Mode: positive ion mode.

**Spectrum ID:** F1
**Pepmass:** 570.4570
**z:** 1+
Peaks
(87.0441, 3)
(89.0593, 77) C4H9O2+
(107.0701, 7) C4H11O3+
(130.0864, 3)
(131.0695, 4)
(133.0857, 100) C6H13O3+
(177.1115, 24) C8H17O4+
(221.1396, 3)
(239.1494, 4) C10H23O6+
(283.1736, 3)
(327.2009, 4)
(342.3307, 2)
(371.2269, 10) C16H35O9+
(423.3115, 2)
(432.3927, 2)
(570.4570, 33) precursor
//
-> C29H64NO9+; most likely C29H60O9 as [M+NH4]+. No structure assigned. Class: Organooxygen compounds. Retention time: 649 s.
Candidates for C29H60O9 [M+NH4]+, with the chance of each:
CCCCCCCCCCCC(C)OCCOCCOCCOCCOCCOCCOCCOCCO (0.26)
CCCCCCCCCCCCCOCCOCCOCCOCCOCCOCCOCCOCCO (0.14)
CCCCCCCCCCC(CC)OCCOCCOCCOCCOCCOCCOCCOCCO (in silico) (0.04)
CCCCCCC(CCCCCC)OCCOCCOCCOCCOCCOCCOCCOCCO (in silico) (0.03)
not listed (0.53)

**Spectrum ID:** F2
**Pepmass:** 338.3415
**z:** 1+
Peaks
(69.0703, 8) C5H9+
(71.0852, 6) C5H11+
(81.0695, 10) C6H9+
(83.0852, 18) C6H11+
(95.0851, 15) C7H11+
(97.1008, 24) C7H13+
(100.0753, 9) C5H10NO+
(109.1007, 13) C8H13+
(111.0801, 8) C7H11O+
(111.1164, 17) C8H15+
(114.0910, 16) C6H12NO+
(121.1009, 12) C9H13+
(123.1164, 10) C9H15+
(125.0958, 7) C8H13O+
(125.1323, 8) C9H17+
(128.1067, 14) C7H14NO+
(135.1165, 17) C10H15+
(139.1115, 9) C9H15O+
(142.1224, 10) C8H16NO+
(149.1322, 16) C11H17+
(156.1379, 8) C9H18NO+
(163.1478, 11) C12H19+
(170.1537, 7) C10H20NO+
(177.1632, 8) C13H21+
(184.1695, 7) C11H22NO+
(303.3040, 45) C22H39+ (loss of H2O + NH3)
(321.3144, 42) C22H41O+ (loss of NH3)
(338.3409, 100) precursor
//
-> Lipid FA 22:1 amide (C22H43NO, [M+H]+), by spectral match. Retention time: 651 s.

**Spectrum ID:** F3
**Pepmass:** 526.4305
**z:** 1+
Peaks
(87.0438, 2)
(89.0593, 79)
(107.0699, 9) C4H11O3+
(133.0856, 100)
(151.0966, 3)
(177.1117, 26)
(195.1236, 3)
(221.1399, 3)
(227.2019, 3)
(239.1487, 6) C10H23O6+
(283.1739, 6) C12H27O7+
(327.2013, 23) C14H31O8+
//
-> C27H60NO8+; most likely C27H56O8 as [M+NH4]+. No structure assigned. Retention time: 654 s.
Candidates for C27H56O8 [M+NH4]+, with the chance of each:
CCCCCCCCCCCCCOCCOCCOCCOCCOCCOCCOCCO (0.19)
CCCCCCCCCCCC(C)OCCOCCOCCOCCOCCOCCOCCO (in silico) (0.10)
not listed (0.71)

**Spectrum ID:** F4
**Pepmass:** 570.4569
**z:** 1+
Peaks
(80.9394, 2)
(87.0437, 2)
(89.0594, 78) C4H9O2+
(107.0699, 7) C4H11O3+
(130.0863, 3)
(133.0857, 100) C6H13O3+
(152.9433, 2)
(177.1119, 24) C8H17O4+
(221.1375, 4) C10H21O5+
(227.1998, 4)
(283.1757, 3)
(289.0359, 2)
(327.1975, 3)
(371.2271, 10) C16H35O9+
(421.9192, 3)
(460.7774, 2)
(473.1152, 2)
(570.4538, 22) precursor
//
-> C29H64NO9+; most likely C29H60O9 as [M+NH4]+. No structure assigned. Retention time: 667 s.
Candidates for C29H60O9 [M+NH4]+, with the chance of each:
CCCCCCCCCCCC(C)OCCOCCOCCOCCOCCOCCOCCOCCO (0.26)
CCCCCCCCCCCCCOCCOCCOCCOCCOCCOCCOCCOCCO (0.14)
CCCCCCCCCCC(CC)OCCOCCOCCOCCOCCOCCOCCOCCO (in silico) (0.04)
CCCCCCC(CCCCCC)OCCOCCOCCOCCOCCOCCOCCOCCO (in silico) (0.03)
not listed (0.53)

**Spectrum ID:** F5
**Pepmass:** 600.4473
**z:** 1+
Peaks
(62.0718, 5)
(66.0392, 5)
(67.0545, 7) C5H7+
(71.0861, 6) C5H11+
(81.0702, 10) C6H9+
(81.9056, 5)
(89.0593, 84)
(95.0852, 40) C7H11+
(107.0709, 6) C4H11O3+
(109.1013, 15) C8H13+
(131.0701, 20) C6H11O3+
(133.0857, 98)
(141.0916, 9) C8H13O2+
(159.1013, 27) C8H15O3+
(176.7883, 5)
(177.1115, 23)
(193.8112, 5)
(215.1278, 6) C11H19O4+
(239.2369, 13) C16H31O+
(270.0075, 5)
(327.1787, 100) C17H27O6+
(395.9551, 6)
(415.2529, 5)
(425.3253, 59) C25H45O5+
(453.3564, 79) C27H49O5+
(455.1177, 5)
(455.1805, 6)
(467.3747, 20)
//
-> The ion is C33H62NO8+. Retention time: 676 s.

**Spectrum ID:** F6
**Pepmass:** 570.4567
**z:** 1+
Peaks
(82.0947, 3)
(89.0593, 76) C4H9O2+
(97.1010, 3)
(107.0693, 6) C4H11O3+
(133.0856, 100) C6H13O3+
(149.9920, 3)
(156.1017, 2)
(177.0320, 2)
(177.1115, 29) C8H17O4+
(221.1367, 3)
(227.1991, 5) C14H27O2+
(230.2148, 2)
(249.2086, 2)
(295.2023, 3)
(371.2255, 9) C16H35O9+
(383.0085, 2)
(395.4508, 3)
(427.2063, 4)
(455.7198, 3)
(488.8257, 2)
(570.4538, 37) precursor
//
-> C29H64NO9+; most likely C29H60O9 as [M+NH4]+. No structure assigned. Retention time: 677 s.
Candidates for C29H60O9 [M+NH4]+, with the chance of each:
CCCCCCCCCCCC(C)OCCOCCOCCOCCOCCOCCOCCOCCO (0.26)
CCCCCCCCCCCCCOCCOCCOCCOCCOCCOCCOCCOCCO (0.14)
CCCCCCCCCCC(CC)OCCOCCOCCOCCOCCOCCOCCOCCO (in silico) (0.04)
CCCCCCC(CCCCCC)OCCOCCOCCOCCOCCOCCOCCOCCO (in silico) (0.03)
not listed (0.53)

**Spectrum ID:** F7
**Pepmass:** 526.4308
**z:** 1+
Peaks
(89.0594, 62)
(107.0703, 6) C4H11O3+
(130.0867, 3)
(133.0857, 100)
(138.0782, 3)
(171.1995, 2)
(174.2015, 2)
(177.1119, 25)
(195.1231, 3)
(227.2013, 6) C14H27O2+
(239.1493, 5) C10H23O6+
(283.1754, 5) C12H27O7+
(327.2003, 20) C14H31O8+
(330.7158, 2)
(520.8761, 2)
//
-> C27H60NO8+; most likely C27H56O8 as [M+NH4]+. No structure assigned. Retention time: 678 s.
Candidates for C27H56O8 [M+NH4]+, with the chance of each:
CCCCCCCCCCCCCOCCOCCOCCOCCOCCOCCOCCO (0.19)
CCCCCCCCCCCC(C)OCCOCCOCCOCCOCCOCCOCCO (in silico) (0.10)
not listed (0.71)

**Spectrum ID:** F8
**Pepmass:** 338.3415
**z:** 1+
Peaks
(69.0696, 13)
(71.0853, 10)
(81.0696, 14) C6H9+
(83.0852, 26) C6H11+
(85.1009, 10) C6H13+
(95.0853, 20) C7H11+
(97.1009, 36) C7H13+
(100.0754, 13) C5H10NO+
(109.1009, 16) C8H13+
(111.0802, 11) C7H11O+
(111.1166, 24) C8H15+
(114.0911, 20) C6H12NO+
(121.1010, 13) C9H13+
(123.1167, 12) C9H15+
(125.0959, 10) C8H13O+
(125.1323, 10) C9H17+
(128.1068, 16) C7H14NO+
(135.1167, 22) C10H15+
(139.1116, 10) C9H15O+
(142.1225, 13) C8H16NO+
(149.1324, 21) C11H17+
(156.1382, 10) C9H18NO+
(163.1480, 14) C12H19+
(177.1637, 9) C13H21+
(303.3043, 48) C22H39+ (loss of H2O + NH3)
(304.3079, 9)
(321.3148, 43) C22H41O+ (loss of NH3)
(338.3414, 100) precursor
//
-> C22H43NO, seen as [M+H]+: FA 22:1 amide. Double-bond position and branching are not determined. Retention time: 691 s.

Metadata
Acquired on: LTQ Orbitrap Elite
Run type: pooled QC
Data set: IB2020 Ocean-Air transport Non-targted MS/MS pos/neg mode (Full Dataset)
